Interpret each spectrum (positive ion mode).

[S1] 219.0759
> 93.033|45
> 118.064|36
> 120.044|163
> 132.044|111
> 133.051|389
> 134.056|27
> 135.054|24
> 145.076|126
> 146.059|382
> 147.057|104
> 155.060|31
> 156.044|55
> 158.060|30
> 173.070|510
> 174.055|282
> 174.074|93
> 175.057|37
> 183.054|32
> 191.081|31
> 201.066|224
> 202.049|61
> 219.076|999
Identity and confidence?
Likely formula C11H10N2O3 ([M+H]+, ion C11H11N2O3+). (p = 0.86). It comes off at 4.3 min.
Possible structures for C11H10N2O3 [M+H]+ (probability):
3-(5-hydroxy-1H-indol-3-yl)-2-iminopropanoic acid, N=C(Cc1c[nH]c2ccc(O)cc12)C(=O)O, p=0.07
Albuquinone A, CNC1=CC(=O)c2cc(CO)ncc2C1=O, p=0.04
not listed, p=0.89
Peak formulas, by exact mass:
93.033 C6H5O+
118.064 C8H8N+
120.044 C7H6NO+ loss of C4H5NO2
132.044 C8H6NO+ loss of C3H5NO2
133.051 C8H7NO+•
145.076 C9H9N2+ loss of C2H2O3
146.059 C9H8NO+ loss of C2H3NO2
155.060 C10H7N2+ loss of CH2O2 + H2O
156.044 C10H6NO+ loss of CH5NO2
158.060 C10H8NO+ loss of CH3NO2
173.070 C10H9N2O+ loss of CH2O2
174.055 C10H8NO2+ loss of CH3NO
183.054 C11H7N2O+ loss of 2 H2O
191.081 C10H11N2O2+ loss of CO
201.066 C11H9N2O2+ loss of H2O
202.049 C11H8NO3+ loss of NH3
219.076 C11H11N2O3+ (precursor)

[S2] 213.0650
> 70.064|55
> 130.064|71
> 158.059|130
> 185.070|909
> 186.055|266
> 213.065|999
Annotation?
2-Amino-3H-phenoxazin-3-one, Nc1cc2nc3ccccc3oc-2cc1=O; C12H8N2O2, [M+H]+. No standard was run. (p = 0.92). It comes off at 6.5 min.
Possible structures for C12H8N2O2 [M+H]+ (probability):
2-Amino-3H-phenoxazin-3-one, Nc1cc2nc3ccccc3oc-2cc1=O, p=0.92
not listed, p=0.08
Peak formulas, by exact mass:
130.064 C9H8N+ loss of C3HNO2
158.059 C10H8NO+ loss of C2HNO
185.070 C11H9N2O+ loss of CO
186.055 C11H8NO2+ loss of HCN
213.065 C12H9N2O2+ (precursor)

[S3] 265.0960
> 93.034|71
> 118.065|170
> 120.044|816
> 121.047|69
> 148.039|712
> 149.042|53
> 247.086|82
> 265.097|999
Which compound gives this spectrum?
Likely formula C16H12N2O2 ([M+H]+, ion C16H13N2O2+). (p = 0.99). It comes off at 7.7 min.
Possible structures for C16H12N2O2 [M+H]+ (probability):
O=C1Nc2ccccc2C(=O)N2c3ccccc3CC12, p=0.45
2-hydroxy-2-(1H-indol-3-yl)-1H-indol-3-one, O=C1c2ccccc2NC1(O)c1c[nH]c2ccccc12, p=0.04
not listed, p=0.51
Peak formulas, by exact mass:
93.034 C6H5O+
118.065 C8H8N+
120.044 C7H6NO+
148.039 C8H6NO2+
247.086 C16H11N2O+ loss of H2O
265.097 C16H13N2O2+ (precursor)

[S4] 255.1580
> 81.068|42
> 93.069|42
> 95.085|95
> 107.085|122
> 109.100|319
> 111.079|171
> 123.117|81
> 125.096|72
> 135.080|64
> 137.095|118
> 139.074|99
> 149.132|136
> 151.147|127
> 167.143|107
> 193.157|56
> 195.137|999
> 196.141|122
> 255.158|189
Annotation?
The ion is C14H23O4+. (p = 0.99). It comes off at 8.3 min.
Peak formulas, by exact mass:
81.068 C6H9+
93.069 C7H9+
95.085 C7H11+
107.085 C8H11+
109.100 C8H13+
111.079 C7H11O+
123.117 C9H15+
125.096 C8H13O+
135.080 C9H11O+
137.095 C9H13O+
139.074 C8H11O2+
149.132 C11H17+
151.147 C11H19+
167.143 C11H19O+ loss of C3H4O3
193.157 C13H21O+ loss of CH2O3
195.137 C12H19O2+ loss of C2H4O2
255.158 C14H23O4+ (precursor)

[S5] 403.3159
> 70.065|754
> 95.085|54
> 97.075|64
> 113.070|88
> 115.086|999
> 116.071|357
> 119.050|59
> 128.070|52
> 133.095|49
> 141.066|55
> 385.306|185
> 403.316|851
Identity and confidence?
Likely formula C21H42N2O5 ([M+H]+, ion C21H43N2O5+). (p = 0.99). It comes off at 10.1 min.
Possible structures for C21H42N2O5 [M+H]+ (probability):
CCCCCCCCCCCCCC(O)C(O)C(=O)NC(CCCN)C(=O)O (in silico), p=0.13
NCCCC(NC(=O)CC(O)CCCCCCCCCCCCCO)C(=O)O (in silico), p=0.07
not listed, p=0.80
Peak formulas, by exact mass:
70.065 C4H8N+
95.085 C7H11+
97.075 C5H9N2+
113.070 C5H9N2O+
115.086 C5H11N2O+
116.071 C5H10NO2+
119.050 C8H7O+
128.070 C6H10NO2+
141.066 C6H9N2O2+
385.306 C21H41N2O4+ loss of H2O
403.316 C21H43N2O5+ (precursor)

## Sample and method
Source: Burkholderia cenocepacia
Mass spectrometer: impact II
Genotype: wild type
Strain: J2315
Method: positive mode, impact II
Medium: M9 minimal medium
Extract: ethyl acetate
Title: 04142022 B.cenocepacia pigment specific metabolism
